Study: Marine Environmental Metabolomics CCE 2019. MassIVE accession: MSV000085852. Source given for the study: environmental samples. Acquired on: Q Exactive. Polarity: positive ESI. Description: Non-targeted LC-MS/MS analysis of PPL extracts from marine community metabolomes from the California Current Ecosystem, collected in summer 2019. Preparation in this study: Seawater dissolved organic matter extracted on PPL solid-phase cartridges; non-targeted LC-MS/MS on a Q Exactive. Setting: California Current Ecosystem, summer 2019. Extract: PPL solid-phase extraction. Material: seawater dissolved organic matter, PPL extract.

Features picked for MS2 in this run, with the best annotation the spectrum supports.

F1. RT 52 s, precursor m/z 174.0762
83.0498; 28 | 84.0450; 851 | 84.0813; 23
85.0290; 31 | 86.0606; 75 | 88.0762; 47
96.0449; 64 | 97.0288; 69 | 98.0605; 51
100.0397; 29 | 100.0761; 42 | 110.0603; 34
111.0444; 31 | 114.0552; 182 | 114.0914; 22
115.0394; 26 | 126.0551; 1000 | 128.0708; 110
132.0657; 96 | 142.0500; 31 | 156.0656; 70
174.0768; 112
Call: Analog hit: N-acetylglucosamine | CC(O)=NC1C(O)OC(CO)C(O)C1O | [M+H-2H2O]+ | delta -12.0000 | -C. (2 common, 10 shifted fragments) Ion formula C7H12NO4+. The link is tentative.
Peaks: 83.0498 = C5H7O+; 84.0450 = C4H6NO+; 85.0290 = C4H5O2+; 86.0606 = C4H8NO+; 96.0449 = C5H6NO+; 97.0288 = C5H5O2+; 98.0605 = C5H8NO+; 114.0552 = C5H8NO2+; 115.0394 = C5H7O3+; 126.0551 = C6H8NO2+; 132.0657 = C5H10NO3+; 156.0656 = C7H10NO3+; 174.0768 = precursor

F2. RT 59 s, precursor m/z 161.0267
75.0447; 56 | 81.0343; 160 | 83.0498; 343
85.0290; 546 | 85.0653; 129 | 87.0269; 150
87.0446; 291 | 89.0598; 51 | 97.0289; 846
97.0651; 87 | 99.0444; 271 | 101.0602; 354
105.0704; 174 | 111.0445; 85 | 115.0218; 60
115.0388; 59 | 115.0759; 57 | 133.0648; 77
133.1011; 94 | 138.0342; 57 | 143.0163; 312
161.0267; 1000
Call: Best ion formula, uncertain: C6H9O3S+. Estimated probability 0.89.
Peaks: 75.0447 = C3H7O2+; 81.0343 = C5H5O+; 83.0498 = C5H7O+; 85.0290 = C4H5O2+; 85.0653 = C5H9O+; 87.0269 = C4H7S+; 87.0446 = C4H7O2+; 89.0598 = C4H9O2+; 97.0289 = C5H5O2+; 97.0651 = C6H9O+; 99.0444 = C5H7O2+; 101.0602 = C5H9O2+; 111.0445 = C6H7O2+; 115.0218 = C5H7OS+; 115.0388 = C5H7O3+; 143.0163 = C6H7O2S+; 161.0267 = precursor

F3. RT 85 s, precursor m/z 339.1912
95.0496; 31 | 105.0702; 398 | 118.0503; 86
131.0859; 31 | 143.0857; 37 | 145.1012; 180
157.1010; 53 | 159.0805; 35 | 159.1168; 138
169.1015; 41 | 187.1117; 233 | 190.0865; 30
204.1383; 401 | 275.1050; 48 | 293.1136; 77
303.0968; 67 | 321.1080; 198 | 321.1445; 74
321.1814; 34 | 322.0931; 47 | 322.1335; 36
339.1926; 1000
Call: Ion C17H27N2O5+; neutral C17H26N2O5, RDBE 6; structure open.
Peaks: 95.0496 = C6H7O+; 105.0702 = C8H9+; 118.0503 = C4H8NO3+; 131.0859 = C10H11+; 143.0857 = C11H11+; 157.1010 = C12H13+; 159.0805 = C11H11O+; 159.1168 = C12H15+; 169.1015 = C13H13+; 187.1117 = C13H15O+; 190.0865 = C11H12NO2+; 204.1383 = C13H18NO+; 321.1814 = C17H25N2O4+; 339.1926 = precursor

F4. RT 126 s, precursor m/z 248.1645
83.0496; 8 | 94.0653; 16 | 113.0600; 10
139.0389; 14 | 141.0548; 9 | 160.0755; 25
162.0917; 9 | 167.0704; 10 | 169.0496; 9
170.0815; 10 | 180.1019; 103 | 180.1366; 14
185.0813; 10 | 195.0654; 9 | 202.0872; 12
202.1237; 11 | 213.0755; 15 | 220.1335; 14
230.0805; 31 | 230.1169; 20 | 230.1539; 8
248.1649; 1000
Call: Composition C15H22NO2+; not identified further. Estimated probability 0.91.
Peaks: 83.0496 = C5H7O+; 94.0653 = C6H8N+; 113.0600 = C6H9O2+; 160.0755 = C10H10NO+; 162.0917 = C10H12NO+; 180.1019 = C10H14NO2+; 202.1237 = C13H16NO+; 220.1335 = C13H18NO2+; 230.1539 = C15H20NO+; 248.1649 = precursor

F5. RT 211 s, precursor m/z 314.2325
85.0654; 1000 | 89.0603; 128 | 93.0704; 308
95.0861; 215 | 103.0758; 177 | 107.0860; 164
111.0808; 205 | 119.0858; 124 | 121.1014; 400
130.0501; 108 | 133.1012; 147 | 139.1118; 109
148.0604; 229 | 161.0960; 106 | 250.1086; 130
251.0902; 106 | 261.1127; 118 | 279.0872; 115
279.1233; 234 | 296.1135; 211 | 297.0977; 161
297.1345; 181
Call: Composition C17H32NO4+; not identified further. Estimated probability 0.99.
Peaks: 85.0654 = C5H9O+; 93.0704 = C7H9+; 95.0861 = C7H11+; 103.0758 = C5H11O2+; 107.0860 = C8H11+; 111.0808 = C7H11O+; 119.0858 = C9H11+; 139.1118 = C9H15O+; 161.0960 = C11H13O+

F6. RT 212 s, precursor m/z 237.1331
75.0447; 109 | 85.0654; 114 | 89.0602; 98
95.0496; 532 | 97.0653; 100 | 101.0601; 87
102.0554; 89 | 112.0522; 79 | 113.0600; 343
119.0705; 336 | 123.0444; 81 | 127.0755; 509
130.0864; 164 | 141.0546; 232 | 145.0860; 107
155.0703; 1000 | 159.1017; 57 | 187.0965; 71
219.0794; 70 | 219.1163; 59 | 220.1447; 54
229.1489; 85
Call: Ion C10H21O6+, likely [M+H]+ of C10H20O6; structure open. Estimated probability 0.99.
Peaks: 75.0447 = C3H7O2+; 85.0654 = C5H9O+; 89.0602 = C4H9O2+; 95.0496 = C6H7O+; 97.0653 = C6H9O+; 101.0601 = C5H9O2+; 113.0600 = C6H9O2+; 119.0705 = C5H11O3+; 123.0444 = C7H7O2+; 127.0755 = C7H11O2+; 141.0546 = C7H9O3+; 155.0703 = C8H11O3+; 159.1017 = C8H15O3+; 187.0965 = C9H15O4+

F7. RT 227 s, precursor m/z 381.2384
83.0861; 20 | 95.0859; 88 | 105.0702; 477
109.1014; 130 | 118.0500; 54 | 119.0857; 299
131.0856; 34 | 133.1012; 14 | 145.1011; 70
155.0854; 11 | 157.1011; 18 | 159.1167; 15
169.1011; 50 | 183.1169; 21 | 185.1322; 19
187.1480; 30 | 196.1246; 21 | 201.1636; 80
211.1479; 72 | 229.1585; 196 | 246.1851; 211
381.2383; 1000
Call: Best ion formula, uncertain: C20H33N2O5+. Another ion of the same compound would help confirm this. Estimated probability 0.77.
Peaks: 83.0861 = C6H11+; 95.0859 = C7H11+; 105.0702 = C8H9+; 109.1014 = C8H13+; 118.0500 = C4H8NO3+; 119.0857 = C9H11+; 131.0856 = C10H11+; 169.1011 = C13H13+; 183.1169 = C14H15+; 187.1480 = C14H19+; 201.1636 = C15H21+; 229.1585 = C16H21O+; 246.1851 = C16H24NO+; 381.2383 = precursor

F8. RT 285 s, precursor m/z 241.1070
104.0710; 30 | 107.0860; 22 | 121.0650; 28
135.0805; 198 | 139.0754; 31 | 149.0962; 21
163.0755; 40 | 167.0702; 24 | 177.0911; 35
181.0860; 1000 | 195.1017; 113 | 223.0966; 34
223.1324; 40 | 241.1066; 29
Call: Ion C12H17O5+, likely [M+H]+ of C12H16O5; structure open. Estimated probability 0.93.
Peaks: 135.0805 = C9H11O+; 181.0860 = C10H13O3+; 195.1017 = C11H15O3+; 241.1066 = precursor
